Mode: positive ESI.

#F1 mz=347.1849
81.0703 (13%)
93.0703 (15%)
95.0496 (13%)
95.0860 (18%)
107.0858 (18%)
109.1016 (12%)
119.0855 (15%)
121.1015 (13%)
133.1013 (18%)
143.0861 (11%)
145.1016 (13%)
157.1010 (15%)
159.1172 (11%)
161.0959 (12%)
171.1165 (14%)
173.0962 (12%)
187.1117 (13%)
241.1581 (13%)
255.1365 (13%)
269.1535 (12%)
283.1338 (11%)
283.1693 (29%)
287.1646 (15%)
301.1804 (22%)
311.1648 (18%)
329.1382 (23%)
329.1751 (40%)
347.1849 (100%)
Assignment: Composition C20H27O5+; not identified further. Estimated probability 1.00. RT = 415 s.
Assigned peaks: 81.0703 = C6H9+ | 93.0703 = C7H9+ | 95.0496 = C6H7O+ | 95.0860 = C7H11+ | 107.0858 = C8H11+ | 109.1016 = C8H13+ | 119.0855 = C9H11+ | 121.1015 = C9H13+ | 133.1013 = C10H13+ | 143.0861 = C11H11+ | 145.1016 = C11H13+ | 157.1010 = C12H13+ | 159.1172 = C12H15+ | 161.0959 = C11H13O+ | 171.1165 = C13H15+ | 173.0962 = C12H13O+ | 187.1117 = C13H15O+ | 269.1535 = C18H21O2+ | 283.1338 = C18H19O3+ | 283.1693 = C19H23O2+ | 287.1646 = C18H23O3+ | 301.1804 = C19H25O3+ | 311.1648 = C20H23O3+ | 329.1751 = C20H25O4+ | 347.1849 = C20H27O5+ (precursor)

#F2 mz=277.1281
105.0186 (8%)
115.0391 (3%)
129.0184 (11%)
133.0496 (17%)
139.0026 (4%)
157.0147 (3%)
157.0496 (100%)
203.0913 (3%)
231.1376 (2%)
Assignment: Triethyl citrate, C12H20O7, [M+H]+, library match (level 2). SMILES CCOC(=O)CC(O)(CC(=O)OCC)C(=O)OCC. RT = 416 s.
Assigned peaks: 105.0186 = C3H5O4+ | 115.0391 = C5H7O3+ | 129.0184 = C5H5O4+ | 133.0496 = C5H9O4+ | 157.0496 = C7H9O4+ | 203.0913 = C9H15O5+

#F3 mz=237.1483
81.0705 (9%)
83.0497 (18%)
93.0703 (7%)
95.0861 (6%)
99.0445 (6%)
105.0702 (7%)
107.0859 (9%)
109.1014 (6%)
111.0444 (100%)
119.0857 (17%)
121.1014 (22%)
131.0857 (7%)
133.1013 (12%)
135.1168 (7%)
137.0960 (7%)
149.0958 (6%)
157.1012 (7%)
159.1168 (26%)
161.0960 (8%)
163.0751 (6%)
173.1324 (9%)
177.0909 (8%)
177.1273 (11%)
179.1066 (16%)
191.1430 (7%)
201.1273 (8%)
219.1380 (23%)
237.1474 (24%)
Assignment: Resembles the [M+H]+ spectrum of 7-methylidene-10-oxo-4-propan-2-ylundec-5-enoic acid (C=C(C=CC(CCC(=O)O)C(C)C)CCC(C)=O, m/z 253.1798); the precursor differs by -CH4. So [M+H]+ of C14H20O3. The scaffold is a hypothesis. RT = 416 s.
Assigned peaks: 81.0705 = C6H9+ | 93.0703 = C7H9+ | 95.0861 = C7H11+ | 99.0445 = C5H7O2+ | 105.0702 = C8H9+ | 107.0859 = C8H11+ | 109.1014 = C8H13+ | 111.0444 = C6H7O2+ | 119.0857 = C9H11+ | 121.1014 = C9H13+ | 131.0857 = C10H11+ | 133.1013 = C10H13+ | 135.1168 = C10H15+ | 137.0960 = C9H13O+ | 157.1012 = C12H13+ | 159.1168 = C12H15+ | 161.0960 = C11H13O+ | 163.0751 = C10H11O2+ | 173.1324 = C13H17+ | 177.1273 = C12H17O+ | 179.1066 = C11H15O2+ | 201.1273 = C14H17O+ | 219.1380 = C14H19O2+ | 237.1474 = C14H21O3+ (precursor)

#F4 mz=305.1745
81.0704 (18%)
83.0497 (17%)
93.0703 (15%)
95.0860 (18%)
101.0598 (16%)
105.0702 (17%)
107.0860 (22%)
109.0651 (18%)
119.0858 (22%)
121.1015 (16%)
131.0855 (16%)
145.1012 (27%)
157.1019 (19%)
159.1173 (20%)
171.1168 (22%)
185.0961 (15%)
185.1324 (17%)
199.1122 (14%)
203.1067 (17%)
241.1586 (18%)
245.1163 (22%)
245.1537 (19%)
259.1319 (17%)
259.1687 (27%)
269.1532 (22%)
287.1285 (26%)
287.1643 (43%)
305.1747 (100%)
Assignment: Composition C18H25O4+; not identified further. Estimated probability 1.00. RT = 417 s.
Assigned peaks: 81.0704 = C6H9+ | 83.0497 = C5H7O+ | 93.0703 = C7H9+ | 95.0860 = C7H11+ | 101.0598 = C5H9O2+ | 105.0702 = C8H9+ | 107.0860 = C8H11+ | 109.0651 = C7H9O+ | 119.0858 = C9H11+ | 121.1015 = C9H13+ | 131.0855 = C10H11+ | 145.1012 = C11H13+ | 157.1019 = C12H13+ | 159.1173 = C12H15+ | 171.1168 = C13H15+ | 185.0961 = C13H13O+ | 185.1324 = C14H17+ | 199.1122 = C14H15O+ | 203.1067 = C13H15O2+ | 241.1586 = C17H21O+ | 245.1537 = C16H21O2+ | 287.1643 = C18H23O3+ | 305.1747 = C18H25O4+ (precursor)

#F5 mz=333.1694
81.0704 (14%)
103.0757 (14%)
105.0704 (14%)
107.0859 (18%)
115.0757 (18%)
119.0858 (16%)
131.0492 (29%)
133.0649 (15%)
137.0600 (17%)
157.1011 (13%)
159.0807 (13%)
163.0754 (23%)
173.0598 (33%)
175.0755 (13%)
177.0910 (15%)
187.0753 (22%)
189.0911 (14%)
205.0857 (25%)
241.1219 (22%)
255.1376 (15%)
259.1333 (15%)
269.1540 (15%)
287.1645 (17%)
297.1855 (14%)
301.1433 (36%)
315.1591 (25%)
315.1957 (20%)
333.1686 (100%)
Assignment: Not annotated. RT = 418 s

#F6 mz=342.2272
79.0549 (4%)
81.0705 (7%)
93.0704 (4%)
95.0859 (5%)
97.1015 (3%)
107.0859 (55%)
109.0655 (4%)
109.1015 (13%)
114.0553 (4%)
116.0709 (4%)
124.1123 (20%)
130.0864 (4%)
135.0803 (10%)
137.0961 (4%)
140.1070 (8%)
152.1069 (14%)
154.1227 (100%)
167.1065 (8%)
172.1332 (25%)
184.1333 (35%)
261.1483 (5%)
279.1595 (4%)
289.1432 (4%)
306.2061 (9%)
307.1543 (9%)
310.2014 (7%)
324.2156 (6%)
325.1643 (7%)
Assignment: Likely formula C18H31NO5 ([M+H]+, ion C18H32NO5+). Estimated probability 0.81. RT = 419 s.
Assigned peaks: 79.0549 = C6H7+ | 81.0705 = C6H9+ | 93.0704 = C7H9+ | 95.0859 = C7H11+ | 107.0859 = C8H11+ | 109.1015 = C8H13+ | 114.0553 = C5H8NO2+ | 124.1123 = C8H14N+ | 135.0803 = C9H11O+ | 137.0961 = C9H13O+ | 140.1070 = C8H14NO+ | 152.1069 = C9H14NO+ | 154.1227 = C9H16NO+ | 167.1065 = C10H15O2+ | 172.1332 = C9H18NO2+ | 184.1333 = C10H18NO2+ | 310.2014 = C17H28NO4+

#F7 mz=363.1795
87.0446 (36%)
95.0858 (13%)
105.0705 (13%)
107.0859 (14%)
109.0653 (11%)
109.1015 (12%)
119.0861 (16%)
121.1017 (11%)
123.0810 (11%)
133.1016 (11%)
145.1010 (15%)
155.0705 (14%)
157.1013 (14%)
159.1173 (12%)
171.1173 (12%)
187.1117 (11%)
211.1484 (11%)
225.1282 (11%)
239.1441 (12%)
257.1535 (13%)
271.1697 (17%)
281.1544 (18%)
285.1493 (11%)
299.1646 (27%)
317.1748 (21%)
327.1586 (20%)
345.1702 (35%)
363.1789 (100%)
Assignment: Unknown. RT = 422 s

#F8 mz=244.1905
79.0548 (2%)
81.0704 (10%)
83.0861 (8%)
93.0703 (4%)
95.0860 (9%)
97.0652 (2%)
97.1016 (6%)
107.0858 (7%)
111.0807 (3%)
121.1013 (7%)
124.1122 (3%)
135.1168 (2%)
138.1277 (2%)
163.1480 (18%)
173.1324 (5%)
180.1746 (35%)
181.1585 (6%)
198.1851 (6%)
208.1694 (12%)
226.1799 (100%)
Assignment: Likely formula C13H25NO3 ([M+H]+, ion C13H26NO3+). Estimated probability 0.99. RT = 422 s.
Structure candidates for C13H25NO3 [M+H]+, most likely first: 13-amino-13-oxotridecanoic acid, NC(=O)CCCCCCCCCCCC(=O)O (in silico), p=21% | something else, p=79%
Assigned peaks: 81.0704 = C6H9+ | 83.0861 = C6H11+ | 93.0703 = C7H9+ | 95.0860 = C7H11+ | 97.1016 = C7H13+ | 107.0858 = C8H11+ | 121.1013 = C9H13+ | 163.1480 = C12H19+ | 173.1324 = C13H17+ | 180.1746 = C12H22N+ | 181.1585 = C12H21O+ | 198.1851 = C12H24NO+ | 208.1694 = C13H22NO+ | 226.1799 = C13H24NO2+

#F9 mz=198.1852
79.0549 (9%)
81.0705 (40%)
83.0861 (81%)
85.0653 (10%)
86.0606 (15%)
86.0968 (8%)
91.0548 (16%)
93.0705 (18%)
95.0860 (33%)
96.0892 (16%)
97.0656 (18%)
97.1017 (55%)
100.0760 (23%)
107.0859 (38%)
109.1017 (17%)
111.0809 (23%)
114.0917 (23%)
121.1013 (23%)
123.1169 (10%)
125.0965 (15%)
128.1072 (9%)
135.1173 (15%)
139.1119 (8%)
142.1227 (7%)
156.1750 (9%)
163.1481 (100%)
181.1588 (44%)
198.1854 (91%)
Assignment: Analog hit: 3-hydroxylauric acid | CCCCCCCCCC(O)CC(=O)O | [M+H-H2O]+ | delta -0.9840 | +HN -O. Ion formula C12H24NO+. Suggests O replaced by NH (such as acid to amide). RT = 424 s.
Assigned peaks: 79.0549 = C6H7+ | 81.0705 = C6H9+ | 83.0861 = C6H11+ | 85.0653 = C5H9O+ | 86.0606 = C4H8NO+ | 93.0705 = C7H9+ | 95.0860 = C7H11+ | 97.0656 = C6H9O+ | 97.1017 = C7H13+ | 100.0760 = C5H10NO+ | 107.0859 = C8H11+ | 109.1017 = C8H13+ | 111.0809 = C7H11O+ | 114.0917 = C6H12NO+ | 121.1013 = C9H13+ | 123.1169 = C9H15+ | 125.0965 = C8H13O+ | 128.1072 = C7H14NO+ | 135.1173 = C10H15+ | 139.1119 = C9H15O+ | 142.1227 = C8H16NO+ | 163.1481 = C12H19+ | 181.1588 = C12H21O+ | 198.1854 = C12H24NO+ (precursor)

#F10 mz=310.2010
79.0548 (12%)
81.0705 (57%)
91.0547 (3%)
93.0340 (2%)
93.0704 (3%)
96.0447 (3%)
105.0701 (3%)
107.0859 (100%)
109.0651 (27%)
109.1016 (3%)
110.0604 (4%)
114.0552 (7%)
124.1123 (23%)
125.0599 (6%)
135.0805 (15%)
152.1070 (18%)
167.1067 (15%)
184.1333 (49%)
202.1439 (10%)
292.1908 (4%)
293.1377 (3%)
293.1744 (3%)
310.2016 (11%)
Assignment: Composition C17H28NO4+; not identified further. Estimated probability 1.00. RT = 425 s.
Assigned peaks: 79.0548 = C6H7+ | 81.0705 = C6H9+ | 107.0859 = C8H11+ | 109.0651 = C7H9O+ | 110.0604 = C6H8NO+ | 114.0552 = C5H8NO2+ | 124.1123 = C8H14N+ | 125.0599 = C7H9O2+ | 135.0805 = C9H11O+ | 152.1070 = C9H14NO+ | 167.1067 = C10H15O2+ | 184.1333 = C10H18NO2+ | 202.1439 = C10H20NO3+ | 310.2016 = C17H28NO4+ (precursor)

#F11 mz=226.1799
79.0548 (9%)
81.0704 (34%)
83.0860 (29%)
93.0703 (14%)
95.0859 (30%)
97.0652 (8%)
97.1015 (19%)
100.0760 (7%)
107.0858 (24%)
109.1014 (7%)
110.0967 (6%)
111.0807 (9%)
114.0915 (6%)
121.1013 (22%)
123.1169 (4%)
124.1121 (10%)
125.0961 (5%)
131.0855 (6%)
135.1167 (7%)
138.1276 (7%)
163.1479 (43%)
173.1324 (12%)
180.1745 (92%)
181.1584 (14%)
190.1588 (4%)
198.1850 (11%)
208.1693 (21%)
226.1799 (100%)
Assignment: Composition C13H24NO2+; not identified further. Estimated probability 1.00. RT = 426 s.
Structure candidates, most likely first: 13-amino-13-oxotridecanoic acid, NC(=O)CCCCCCCCCCCC(=O)O as [M+H-H2O]+ (in silico), p=9% | azacyclotetradecane-2,14-dione, O=C1CCCCCCCCCCCC(=O)N1 as [M+H]+, p=3% | 12-(methylamino)-12-oxododecanoic acid, CNC(=O)CCCCCCCCCCC(=O)O as [M+H-H2O]+, p=3% | something else, p=85%
Assigned peaks: 79.0548 = C6H7+ | 81.0704 = C6H9+ | 83.0860 = C6H11+ | 93.0703 = C7H9+ | 95.0859 = C7H11+ | 97.0652 = C6H9O+ | 97.1015 = C7H13+ | 100.0760 = C5H10NO+ | 107.0858 = C8H11+ | 109.1014 = C8H13+ | 110.0967 = C7H12N+ | 111.0807 = C7H11O+ | 114.0915 = C6H12NO+ | 121.1013 = C9H13+ | 123.1169 = C9H15+ | 124.1121 = C8H14N+ | 125.0961 = C8H13O+ | 131.0855 = C10H11+ | 135.1167 = C10H15+ | 138.1276 = C9H16N+ | 163.1479 = C12H19+ | 173.1324 = C13H17+ | 180.1745 = C12H22N+ | 181.1584 = C12H21O+ | 190.1588 = C13H20N+ | 198.1850 = C12H24NO+ | 208.1693 = C13H22NO+ | 226.1799 = C13H24NO2+ (precursor)

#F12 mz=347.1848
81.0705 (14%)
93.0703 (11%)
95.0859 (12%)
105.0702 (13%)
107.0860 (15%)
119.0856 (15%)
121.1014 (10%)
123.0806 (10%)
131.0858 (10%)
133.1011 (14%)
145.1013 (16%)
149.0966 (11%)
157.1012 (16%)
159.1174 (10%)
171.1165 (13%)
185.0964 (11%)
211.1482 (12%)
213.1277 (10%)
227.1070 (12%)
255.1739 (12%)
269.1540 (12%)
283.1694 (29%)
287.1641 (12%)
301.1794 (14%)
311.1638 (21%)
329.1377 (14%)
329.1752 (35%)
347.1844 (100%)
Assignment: Composition C20H27O5+; not identified further. Estimated probability 0.99. RT = 428 s.
Assigned peaks: 81.0705 = C6H9+ | 93.0703 = C7H9+ | 95.0859 = C7H11+ | 105.0702 = C8H9+ | 107.0860 = C8H11+ | 119.0856 = C9H11+ | 121.1014 = C9H13+ | 123.0806 = C8H11O+ | 131.0858 = C10H11+ | 133.1011 = C10H13+ | 145.1013 = C11H13+ | 149.0966 = C10H13O+ | 157.1012 = C12H13+ | 159.1174 = C12H15+ | 171.1165 = C13H15+ | 185.0964 = C13H13O+ | 211.1482 = C16H19+ | 213.1277 = C15H17O+ | 227.1070 = C15H15O2+ | 269.1540 = C18H21O2+ | 283.1694 = C19H23O2+ | 287.1641 = C18H23O3+ | 329.1752 = C20H25O4+ | 347.1844 = C20H27O5+ (precursor)

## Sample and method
Source given for the study: environmental samples
MS platform: Q Exactive
Preparation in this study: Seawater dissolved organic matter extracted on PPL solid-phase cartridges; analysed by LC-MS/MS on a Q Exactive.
Setting: coastal survey (MBHUI)
Extract: PPL solid phase extraction
Material: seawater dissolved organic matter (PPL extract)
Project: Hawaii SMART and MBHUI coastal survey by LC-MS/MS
Keywords: DOM, Hawaii, Non-targeted LC-MS/MS
